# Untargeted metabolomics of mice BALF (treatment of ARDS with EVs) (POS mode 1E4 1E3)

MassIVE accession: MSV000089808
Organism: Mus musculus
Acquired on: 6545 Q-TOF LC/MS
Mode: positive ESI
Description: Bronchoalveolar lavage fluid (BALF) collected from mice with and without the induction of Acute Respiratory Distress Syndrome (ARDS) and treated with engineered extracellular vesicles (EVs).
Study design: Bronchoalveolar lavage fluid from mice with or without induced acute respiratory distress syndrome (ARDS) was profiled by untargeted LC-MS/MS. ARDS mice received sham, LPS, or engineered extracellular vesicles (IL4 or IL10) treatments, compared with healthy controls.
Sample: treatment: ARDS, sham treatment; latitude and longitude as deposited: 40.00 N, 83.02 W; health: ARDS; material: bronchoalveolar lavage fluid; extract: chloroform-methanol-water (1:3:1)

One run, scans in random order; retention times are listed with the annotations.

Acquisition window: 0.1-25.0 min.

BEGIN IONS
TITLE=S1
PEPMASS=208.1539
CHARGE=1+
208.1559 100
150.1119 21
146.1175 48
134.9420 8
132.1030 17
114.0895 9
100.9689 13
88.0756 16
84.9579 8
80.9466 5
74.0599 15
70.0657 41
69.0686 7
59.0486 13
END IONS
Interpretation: The ion is C9H22NO4+. Estimated probability 1.00. Eluted at 154 s.
Peak assignments: 208.1559 precursor; 150.1119 C6H16NO3+ loss of C3H6O; 146.1175 C7H16NO2+ loss of C2H6O2; 132.1030 C6H14NO2+ loss of C3H8O2; 88.0756 C4H10NO+ loss of C5H12O3; 74.0599 C3H8NO+ loss of C6H14O3; 70.0657 C4H8N+ loss of C5H14O4; 59.0486 C3H7O+ loss of C6H15NO3
Structure candidates for C9H22NO4 [M]+, most likely first: tris(2-hydroxyethyl)-(2-hydroxypropyl)azanium, CC(O)C[N+](CCO)(CCO)CCO, p=19%; not listed, p=81%

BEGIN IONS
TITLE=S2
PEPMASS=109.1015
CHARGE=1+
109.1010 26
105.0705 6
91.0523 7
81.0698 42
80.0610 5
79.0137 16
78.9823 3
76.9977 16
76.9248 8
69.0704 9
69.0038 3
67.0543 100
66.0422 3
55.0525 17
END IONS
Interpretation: The ion is C8H13+. Estimated probability 0.99. Eluted at 567 s.
Peak assignments: 109.1010 precursor; 81.0698 C6H9+ loss of C2H4; 69.0704 C5H9+ loss of C3H4; 67.0543 C5H7+ loss of C3H6

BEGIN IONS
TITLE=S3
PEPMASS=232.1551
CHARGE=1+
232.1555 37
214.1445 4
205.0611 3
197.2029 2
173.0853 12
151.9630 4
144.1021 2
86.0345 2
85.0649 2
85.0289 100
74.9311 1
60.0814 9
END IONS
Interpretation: The ion is C11H22NO4+. Likely class: Fatty Acyls. Estimated probability 1.00. Eluted at 248 s.
Peak assignments: 232.1555 precursor; 85.0289 C4H5O2+ loss of C7H17NO2; 60.0814 C3H10N+ loss of C8H12O4

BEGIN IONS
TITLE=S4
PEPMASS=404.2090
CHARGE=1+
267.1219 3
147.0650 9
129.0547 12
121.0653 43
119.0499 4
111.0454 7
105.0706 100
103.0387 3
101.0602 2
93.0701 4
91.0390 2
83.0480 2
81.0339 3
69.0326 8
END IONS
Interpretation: The ion is C22H30NO6+. Estimated probability 1.00. Eluted at 799 s.
Peak assignments: 147.0650 C6H11O4+; 129.0547 C6H9O3+; 121.0653 C8H9O+; 111.0454 C6H7O2+; 105.0706 C8H9+; 93.0701 C7H9+; 69.0326 C4H5O+

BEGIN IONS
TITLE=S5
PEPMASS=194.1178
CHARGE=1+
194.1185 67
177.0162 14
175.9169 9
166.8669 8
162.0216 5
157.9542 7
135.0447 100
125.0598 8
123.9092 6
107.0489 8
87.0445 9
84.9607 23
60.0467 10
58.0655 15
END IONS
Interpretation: The ion is C11H16NO2+. Estimated probability 1.00. Eluted at 211 s.
Peak assignments: 194.1185 precursor; 135.0447 C8H7O2+ loss of C3H9N; 125.0598 C7H9O2+ loss of C4H7N; 107.0489 C7H7O+ loss of C4H9NO; 87.0445 C4H7O2+ loss of C7H9N; 58.0655 C3H8N+ loss of C8H8O2
Structure candidates for C11H16NO2 [M]+, most likely first: (4-carboxyphenyl)methyl-trimethylazanium, C[N+](C)(C)Cc1ccc(C(=O)O)cc1, p=52%; (3-carboxyphenyl)methyl-trimethylazanium, C[N+](C)(C)Cc1cccc(C(=O)O)c1, p=5%; not listed, p=43%

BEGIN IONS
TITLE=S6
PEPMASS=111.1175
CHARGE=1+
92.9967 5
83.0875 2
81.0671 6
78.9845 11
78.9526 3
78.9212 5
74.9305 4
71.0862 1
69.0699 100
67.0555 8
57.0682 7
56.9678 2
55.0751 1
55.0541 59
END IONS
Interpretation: The ion is C8H15+. Estimated probability 1.00. Eluted at 507 s.
Peak assignments: 69.0699 C5H9+ loss of C3H6; 67.0555 C5H7+ loss of C3H8; 55.0541 C4H7+ loss of C4H8

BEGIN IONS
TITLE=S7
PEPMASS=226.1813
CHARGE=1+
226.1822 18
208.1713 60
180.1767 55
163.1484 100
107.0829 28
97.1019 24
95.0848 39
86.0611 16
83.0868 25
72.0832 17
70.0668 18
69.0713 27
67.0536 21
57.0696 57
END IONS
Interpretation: The ion is C13H24NO2+. Estimated probability 1.00. Eluted at 792 s.
Peak assignments: 226.1822 precursor; 208.1713 C13H22NO+ loss of H2O; 180.1767 C12H22N+ loss of CH2O2; 163.1484 C12H19+ loss of CH5NO2; 97.1019 C7H13+ loss of C6H11NO2; 95.0848 C7H11+ loss of C6H13NO2; 86.0611 C4H8NO+ loss of C9H16O; 83.0868 C6H11+ loss of C7H13NO2; 69.0713 C5H9+ loss of C8H15NO2; 67.0536 C5H7+ loss of C8H17NO2; 57.0696 C4H9+ loss of C9H15NO2

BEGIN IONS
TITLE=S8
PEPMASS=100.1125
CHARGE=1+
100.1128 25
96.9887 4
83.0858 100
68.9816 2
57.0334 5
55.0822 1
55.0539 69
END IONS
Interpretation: The ion is C6H14N+. Estimated probability 0.92. Eluted at 209 s.
Peak assignments: 100.1128 precursor; 83.0858 C6H11+ loss of NH3; 55.0539 C4H7+ loss of C2H7N

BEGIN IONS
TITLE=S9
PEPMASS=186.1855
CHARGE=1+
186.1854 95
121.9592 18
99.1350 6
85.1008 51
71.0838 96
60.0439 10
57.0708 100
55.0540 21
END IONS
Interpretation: C11H24NO+; most likely C11H23NO as [M+H]+. No structure assigned. Estimated probability 0.97. Eluted at 933 s.
Peak assignments: 186.1854 precursor; 85.1008 C6H13+ loss of C5H11NO; 60.0439 C2H6NO+ loss of C9H18; 57.0708 C4H9+ loss of C7H15NO; 55.0540 C4H7+ loss of C7H17NO
Structure candidates for C11H23NO [M+H]+, most likely first: N-decylformamide, CCCCCCCCCCNC=O, p=9%; N-decan-2-ylformamide, CCCCCCCCC(C)NC=O, p=4%; not listed, p=87%

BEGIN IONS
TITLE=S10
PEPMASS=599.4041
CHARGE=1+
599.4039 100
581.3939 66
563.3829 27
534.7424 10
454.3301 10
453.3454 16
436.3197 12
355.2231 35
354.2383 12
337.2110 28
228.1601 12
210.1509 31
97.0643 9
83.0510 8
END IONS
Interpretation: C30H55N4O8+; most likely C30H54N4O8 as [M+H]+. No structure assigned. Estimated probability 0.91. Eluted at 630 s.
Peak assignments: 599.4039 precursor; 581.3939 C30H53N4O7+ loss of H2O; 563.3829 C30H51N4O6+ loss of 2 H2O; 453.3454 C24H45N4O4+ loss of C6H10O4; 354.2383 C18H32N3O4+; 228.1601 C12H22NO3+; 210.1509 C12H20NO2+; 97.0643 C6H9O+
Structure candidates for C30H54N4O8 [M+H]+, most likely first: O=C(O)CCCCC(=O)NCCCCCCNC(=O)CCCCC(=O)NCCCCCCNC(=O)CCCCC(=O)O (in silico), p=13%; O=C(O)CCCCCNC(=O)CCCCCNC(=O)CCCCCNC(=O)CCCCCNC(=O)CCCCC(=O)O, p=5%; O=C(O)CCCCCNC(=O)CCCCCNC(=O)CCCCC(=O)NCCCCCC(=O)NCCCCCC(=O)O, p=3%; not listed, p=79%

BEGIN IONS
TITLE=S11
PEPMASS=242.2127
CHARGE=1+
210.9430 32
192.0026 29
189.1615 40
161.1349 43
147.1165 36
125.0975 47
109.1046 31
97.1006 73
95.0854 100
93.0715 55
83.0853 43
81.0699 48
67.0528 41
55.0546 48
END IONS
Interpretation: The ion is C14H28NO2+. Estimated probability 0.99. Eluted at 848 s.
Peak assignments: 147.1165 C11H15+ loss of C3H13NO2; 125.0975 C8H13O+ loss of C6H15NO; 97.1006 C7H13+ loss of C7H15NO2; 95.0854 C7H11+ loss of C7H17NO2; 93.0715 C7H9+ loss of C7H19NO2; 83.0853 C6H11+ loss of C8H17NO2; 81.0699 C6H9+ loss of C8H19NO2; 55.0546 C4H7+ loss of C10H21NO2

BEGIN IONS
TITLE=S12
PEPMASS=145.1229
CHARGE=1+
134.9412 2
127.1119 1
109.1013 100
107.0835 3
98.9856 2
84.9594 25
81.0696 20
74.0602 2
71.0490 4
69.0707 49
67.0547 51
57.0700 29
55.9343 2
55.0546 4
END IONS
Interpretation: C8H17O2+; most likely C8H16O2 as [M+H]+. No structure assigned. Estimated probability 0.93. Eluted at 568 s.
Peak assignments: 109.1013 C8H13+ loss of 2 H2O; 81.0696 C6H9+ loss of C2H8O2; 69.0707 C5H9+ loss of C3H8O2; 67.0547 C5H7+ loss of C3H10O2; 57.0700 C4H9+ loss of C4H8O2; 55.0546 C4H7+ loss of C4H10O2

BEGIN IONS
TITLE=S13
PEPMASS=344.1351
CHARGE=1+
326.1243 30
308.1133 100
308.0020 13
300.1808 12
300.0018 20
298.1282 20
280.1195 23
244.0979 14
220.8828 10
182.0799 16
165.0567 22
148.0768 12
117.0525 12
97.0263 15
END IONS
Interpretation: The ion is C15H22NO8+. Estimated probability 0.98. Eluted at 173 s.
Peak assignments: 326.1243 C15H20NO7+ loss of H2O; 308.1133 C15H18NO6+ loss of 2 H2O; 298.1282 C14H20NO6+ loss of CH2O2; 280.1195 C14H18NO5+ loss of CH2O2 + H2O; 244.0979 C14H14NO3+ loss of CH8O5; 148.0768 C9H10NO+ loss of C6H12O7
Structure candidates for C15H21NO8 [M+H]+, most likely first: O=C(O)C(Cc1ccc(O)cc1)NCC(=O)C(O)C(O)C(O)CO, p=10%; N-(1-deoxy-fructopyranos-1-yl)-tyrosine betaine, O=C(O)C(Cc1ccc(O)cc1)NCC1(O)OCC(O)C(O)C1O, p=3%; N-Fructosyl tyrosine, O=C(O)C(Cc1ccc(O)cc1)NCC1(O)OC(CO)C(O)C1O, p=3%; not listed, p=84%

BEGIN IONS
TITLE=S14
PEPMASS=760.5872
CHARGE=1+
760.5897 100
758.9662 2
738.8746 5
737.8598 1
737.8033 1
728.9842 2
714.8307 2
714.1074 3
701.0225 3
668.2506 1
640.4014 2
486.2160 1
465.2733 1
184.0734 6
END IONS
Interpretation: Level 3: PC 34:1 | C42H82NO8P | [M+H]+. Eluted at 910 s.
Peak assignments: 760.5897 precursor; 184.0734 C5H15NO4P+

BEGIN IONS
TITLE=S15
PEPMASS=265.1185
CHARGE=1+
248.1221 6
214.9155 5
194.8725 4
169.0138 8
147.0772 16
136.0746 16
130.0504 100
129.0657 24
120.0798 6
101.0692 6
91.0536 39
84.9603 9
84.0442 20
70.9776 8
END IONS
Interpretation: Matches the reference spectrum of Phenylacetylglutamine. Formula C13H16N2O4, ion [M+H]+, structure C(C(O)=NC(CCC(=N)O)C(=O)O)c1ccccc1. Eluted at 397 s.
Peak assignments: 147.0772 C5H11N2O3+ loss of C8H6O; 130.0504 C5H8NO3+ from *C(CCC(=N)O)C(=O)O; 129.0657 C5H9N2O2+ loss of C8H8O2; 91.0536 C7H7+ benzyl/tropylium; 84.0442 C4H6NO+ loss of C9H11NO3

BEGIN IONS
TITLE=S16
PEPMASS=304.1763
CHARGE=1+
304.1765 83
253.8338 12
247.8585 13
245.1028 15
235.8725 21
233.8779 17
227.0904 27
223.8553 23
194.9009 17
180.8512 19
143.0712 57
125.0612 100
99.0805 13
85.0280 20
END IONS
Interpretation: The ion is C14H26NO6+. Estimated probability 0.92. Eluted at 307 s.
Peak assignments: 304.1765 precursor; 245.1028 C11H17O6+ loss of C3H9N; 227.0904 C11H15O5+ loss of C3H11NO; 143.0712 C7H11O3+ loss of C7H15NO3; 125.0612 C7H9O2+ loss of C7H17NO4; 99.0805 C6H11O+; 85.0280 C4H5O2+

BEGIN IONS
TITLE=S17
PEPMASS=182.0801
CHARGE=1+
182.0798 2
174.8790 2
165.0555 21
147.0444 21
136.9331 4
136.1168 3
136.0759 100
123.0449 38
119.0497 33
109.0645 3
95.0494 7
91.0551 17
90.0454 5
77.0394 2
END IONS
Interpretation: Level 2: Tyrosine | C9H11NO3 | [M+H]+ | OC(=O)C(N)Cc1ccc(O)cc1. Eluted at 169 s.
Peak assignments: 182.0798 precursor; 165.0555 C9H9O3+ loss of NH3; 147.0444 C9H7O2+ loss of H2O + NH3; 136.0759 C8H10NO+ loss of CH2O2; 123.0449 C7H7O2+ loss of C2H5NO; 119.0497 C8H7O+ loss of CH5NO2; 95.0494 C6H7O+ loss of C3H5NO2; 91.0551 C7H7+ loss of C2H5NO3

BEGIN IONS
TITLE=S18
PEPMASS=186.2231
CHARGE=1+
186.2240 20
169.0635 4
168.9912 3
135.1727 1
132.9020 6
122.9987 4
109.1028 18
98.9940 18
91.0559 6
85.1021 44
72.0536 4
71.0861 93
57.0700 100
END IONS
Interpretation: The ion is C12H28N+. Estimated probability 1.00. Eluted at 843 s.
Peak assignments: 186.2240 precursor; 85.1021 C6H13+ loss of C6H15N; 71.0861 C5H11+ loss of C7H17N; 57.0700 C4H9+ loss of C8H19N

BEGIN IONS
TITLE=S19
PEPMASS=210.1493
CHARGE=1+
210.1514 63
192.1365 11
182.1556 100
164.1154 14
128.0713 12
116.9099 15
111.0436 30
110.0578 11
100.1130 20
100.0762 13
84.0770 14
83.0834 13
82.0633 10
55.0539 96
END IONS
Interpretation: The ion is C12H20NO2+. Estimated probability 0.98. Eluted at 669 s.
Peak assignments: 210.1514 precursor; 182.1556 C11H20NO+ loss of CO; 128.0713 C6H10NO2+ loss of C6H10; 111.0436 C6H7O2+ loss of C6H13N; 100.1130 C6H14N+ loss of C6H6O2; 100.0762 C5H10NO+ loss of C7H10O; 55.0539 C4H7+ loss of C8H13NO2

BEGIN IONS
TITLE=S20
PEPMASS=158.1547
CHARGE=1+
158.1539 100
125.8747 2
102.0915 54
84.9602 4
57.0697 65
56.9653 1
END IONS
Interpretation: C9H20NO+; most likely C9H19NO as [M+H]+. No structure assigned. Estimated probability 0.91. Eluted at 782 s.
Peak assignments: 158.1539 precursor; 102.0915 C5H12NO+ loss of C4H8; 57.0697 C4H9+ loss of C5H11NO
Structure candidates for C9H19NO [M+H]+, most likely first: N,N-dibutylformamide, CCCCN(C=O)CCCC, p=38%; not listed, p=62%

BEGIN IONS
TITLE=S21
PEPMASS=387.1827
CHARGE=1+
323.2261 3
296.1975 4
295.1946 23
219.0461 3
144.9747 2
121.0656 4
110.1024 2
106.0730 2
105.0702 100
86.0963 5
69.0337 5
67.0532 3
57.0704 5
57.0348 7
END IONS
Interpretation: The ion is C22H27O6+. Estimated probability 0.94. Eluted at 834 s.
Peak assignments: 105.0702 C8H9+; 69.0337 C4H5O+; 57.0704 C4H9+; 57.0348 C3H5O+
Structure candidates for C22H26O6 [M+H]+, most likely first: Cc1ccc(C2OC3COC(c4ccc(C)cc4)OC3C(C(O)CO)O2)cc1, p=40%; CC1(c2ccccc2)OC2COC(C)(c3ccccc3)OC2C(C(O)CO)O1, p=6%; Tofogliflozin, CCc1ccc(Cc2ccc3c(c2)C2(OC3)OC(CO)C(O)C(O)C2O)cc1, p=5%; Cc1ccc(C2OCC(C(O)C(O)C3COC(c4ccc(C)cc4)O3)O2)cc1, p=4%; not listed, p=45%

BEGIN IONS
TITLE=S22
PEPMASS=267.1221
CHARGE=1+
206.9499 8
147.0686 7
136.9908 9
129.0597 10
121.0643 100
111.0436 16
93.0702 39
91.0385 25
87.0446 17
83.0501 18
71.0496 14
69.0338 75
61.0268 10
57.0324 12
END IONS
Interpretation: The ion is C14H19O5+. Estimated probability 1.00. Eluted at 802 s.
Peak assignments: 121.0643 C8H9O+ loss of C6H10O4; 111.0436 C6H7O2+ loss of C8H12O3; 93.0702 C7H9+ loss of C7H10O5; 91.0385 C3H7O3+ loss of C11H12O2; 87.0446 C4H7O2+ loss of C10H12O3; 83.0501 C5H7O+ loss of C9H12O4; 71.0496 C4H7O+ loss of C10H12O4; 69.0338 C4H5O+ loss of C10H14O4; 57.0324 C3H5O+
Structure candidates for C14H20O6 [M+H-H2O]+, most likely first: Cc1ccc(C2OC(CO)C(O)C(C(O)CO)O2)cc1, p=6%; Cc1ccc(C2OCC(O)C(C(O)C(O)CO)O2)cc1, p=6%; not listed, p=88%

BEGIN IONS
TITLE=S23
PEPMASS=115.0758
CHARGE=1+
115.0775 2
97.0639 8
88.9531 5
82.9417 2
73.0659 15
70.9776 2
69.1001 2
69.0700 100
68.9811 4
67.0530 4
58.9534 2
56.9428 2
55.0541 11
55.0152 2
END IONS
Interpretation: C6H11O2+; most likely C6H10O2 as [M+H]+. No structure assigned. Estimated probability 0.93. Eluted at 363 s.
Peak assignments: 97.0639 C6H9O+ loss of H2O; 73.0659 C4H9O+ loss of C2H2O; 69.0700 C5H9+ loss of CH2O2; 55.0541 C4H7+ loss of C2H4O2
Structure candidates for C6H10O2 [M+H]+, most likely first: Caprolactone, O=C1CCCCCO1, p=38%; 5-Hexanolide, CC1CCCC(=O)O1, p=7%; Gamma-Caprolactone, CCC1CCC(=O)O1, p=5%; not listed, p=50%

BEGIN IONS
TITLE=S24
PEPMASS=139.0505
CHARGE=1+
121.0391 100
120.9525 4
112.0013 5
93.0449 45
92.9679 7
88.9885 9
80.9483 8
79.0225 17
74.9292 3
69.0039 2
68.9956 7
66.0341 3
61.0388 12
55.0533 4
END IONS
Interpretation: C6H7N2O2+; most likely C6H6N2O2 as [M+H]+. No structure assigned. Estimated probability 0.93. Eluted at 156 s.
Peak assignments: 121.0391 C6H5N2O+ loss of H2O; 93.0449 C5H5N2+ loss of CH2O2; 55.0533 C4H7+ loss of C2N2O2
Structure candidates for C6H6N2O2 [M+H]+, most likely first: Urocanic acid, O=C(O)C=Cc1cnc[nH]1, p=23%; 2-aminonicotinic acid, Nc1ncccc1C(=O)O, p=5%; Nicoxamat, O=C(NO)c1cccnc1, p=3%; not listed, p=69%

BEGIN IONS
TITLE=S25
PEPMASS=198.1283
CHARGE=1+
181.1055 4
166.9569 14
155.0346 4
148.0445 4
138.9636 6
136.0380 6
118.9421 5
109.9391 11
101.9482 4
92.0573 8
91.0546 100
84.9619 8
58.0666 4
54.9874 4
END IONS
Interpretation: The ion is C14H16N+. Estimated probability 0.95. Eluted at 488 s.
Peak assignments: 91.0546 C7H7+ loss of C7H9N

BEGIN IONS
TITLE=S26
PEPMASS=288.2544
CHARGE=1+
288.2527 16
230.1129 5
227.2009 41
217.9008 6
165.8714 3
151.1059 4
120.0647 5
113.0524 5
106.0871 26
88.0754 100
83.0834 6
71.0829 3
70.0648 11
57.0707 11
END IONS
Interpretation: [M+H]+ of C16H33NO3. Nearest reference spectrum Lauryl diethanolamide, CCCCCCCCCCCC(=O)N(CCO)CCO; the fit is partial, so an isomer is as likely. Branching and double-bond position are not determined by this spectrum. Eluted at 860 s.
Peak assignments: 288.2527 precursor; 227.2009 C14H27O2+ loss of C2H7NO; 106.0871 C4H12NO2+ loss of C12H22O; 88.0754 C4H10NO+; 70.0648 C4H8N+

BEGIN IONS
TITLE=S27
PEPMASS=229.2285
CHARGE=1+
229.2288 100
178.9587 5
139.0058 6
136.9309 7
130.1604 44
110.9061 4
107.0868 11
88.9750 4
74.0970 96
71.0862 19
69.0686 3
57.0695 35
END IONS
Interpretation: C13H29N2O+; most likely C13H28N2O as [M+H]+. No structure assigned. Estimated probability 0.98. Eluted at 920 s.
Peak assignments: 229.2288 precursor; 130.1604 C8H20N+ loss of C5H9NO; 107.0868 C8H11+ loss of C5H18N2O; 74.0970 C4H12N+ loss of C9H17NO; 71.0862 C5H11+ loss of C8H18N2O; 57.0695 C4H9+ loss of C9H20N2O
Structure candidates for C13H28N2O [M+H]+, most likely first: 1-butyl-3-octylurea, CCCCCCCCNC(=O)NCCCC, p=48%; not listed, p=52%

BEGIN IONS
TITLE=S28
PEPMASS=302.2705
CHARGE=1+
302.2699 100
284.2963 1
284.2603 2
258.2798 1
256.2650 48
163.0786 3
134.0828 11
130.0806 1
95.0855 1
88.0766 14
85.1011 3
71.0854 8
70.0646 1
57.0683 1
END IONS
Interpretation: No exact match. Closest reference: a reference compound, CCCCCCCCCCCCNC(CO)C(=O)O ([M+H]+ 274.2377), shifted by +28.0313 (+C2H4). Likely C17H35NO3, observed as [M+H]+. Most simply C2H4 more (chain two carbons longer, or two methyls), position undetermined. The formula is firmer than the structure. Eluted at 903 s.
Peak assignments: 302.2699 precursor; 284.2603 C17H34NO2+ loss of H2O; 256.2650 C16H34NO+ loss of CH2O2; 134.0828 C5H12NO3+ loss of C12H24; 88.0766 C4H10NO+; 85.1011 C6H13+; 71.0854 C5H11+; 70.0646 C4H8N+
